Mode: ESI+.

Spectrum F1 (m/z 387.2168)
strong, >30%: 105.070 [C8H9+], 237.149 [C14H21O3+ (loss of C9H10O2)], 369.206 [C23H29O4+ (loss of H2O)]. medium, 10-30%: 71.050 [C4H7O+], 91.055 [C7H7+], 175.076 [C11H11O2+], 195.138 [C12H19O2+ (loss of C11H12O3)], 219.138 [C14H19O2+ (loss of C9H12O3)]. weak, <10%: 69.071 [C5H9+], 107.086 [C8H11+], 109.065 [C7H9O+], 119.086 [C9H11+], 123.081 [C8H11O+], 133.065 [C9H9O+], 139.076 [C8H11O2+], 149.096 [C10H13O+], 177.128 [C12H17O+], 191.143 [C13H19O+ (loss of C10H12O4)], 197.117 [C11H17O3+ (loss of C12H14O2)], 301.144 [C18H21O4+ (loss of C5H10O)], 311.165 [C20H23O3+ (loss of C3H8O2)], 387.215 [precursor].
ID: Ion formula C23H31O5+; adduct and structure open. Estimated probability 1.00. It comes off at 4.7 min.

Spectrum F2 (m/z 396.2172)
strong, >30%: 250.123 [C17H16NO+ (loss of C7H14O3)], 308.128 [C19H18NO3+ (loss of C5H12O)], 396.217 [precursor]. medium, 10-30%: 322.144 [C20H20NO3+ (loss of C4H10O)], 378.207 [C24H28NO3+ (loss of H2O)]. weak, <10%: 69.071, 70.066, 91.055 [C7H7+], 195.081, 208.114 [C15H14N+ (loss of C9H16O4)], 262.122, 263.131, 264.162, 268.134 [C17H18NO2+ (loss of C7H12O2)], 276.102, 290.117, 292.133, 320.201 [C22H26NO+ (loss of C2H4O3)], 326.138, 340.155 [C20H22NO4+ (loss of C4H8)], 346.180 [C23H24NO2+ (loss of CH6O2)], 360.195.
ID: Ion C24H30NO4+, likely [M+H]+ of C24H29NO4; structure open. Estimated probability 0.71. It comes off at 4.7 min.

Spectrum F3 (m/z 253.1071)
strong, >30%: 181.050 [C9H9O4+ (loss of C4H8O)], 235.097 [C13H15O4+ (loss of H2O)], 253.107 [precursor]. medium, 10-30%: 153.055 [C8H9O3+ (loss of C5H8O2)]. weak, <10%: 67.055, 71.050, 119.086, 125.060, 147.080, 151.039, 161.060, 166.026, 169.050 [C8H9O4+ (loss of C5H8O)], 175.075, 178.026, 183.065 [C9H11O4+ (loss of C4H6O)], 193.050 [C10H9O4+ (loss of C3H8O)], 193.086 [C11H13O3+ (loss of C2H4O2)], 203.071, 205.050, 217.086, 220.073.
ID: Ion formula C13H17O5+; adduct and structure open. Estimated probability 0.99. It comes off at 4.7 min.

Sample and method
Source: Secamone ligustrifolia
Instrument: Q Exactive
Study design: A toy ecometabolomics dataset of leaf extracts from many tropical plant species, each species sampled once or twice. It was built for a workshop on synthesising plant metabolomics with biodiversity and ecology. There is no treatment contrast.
Material: leaves
Method: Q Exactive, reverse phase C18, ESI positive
Extract: ethyl acetate (100%)
Data set: sdiv ecometabolomics toydataset
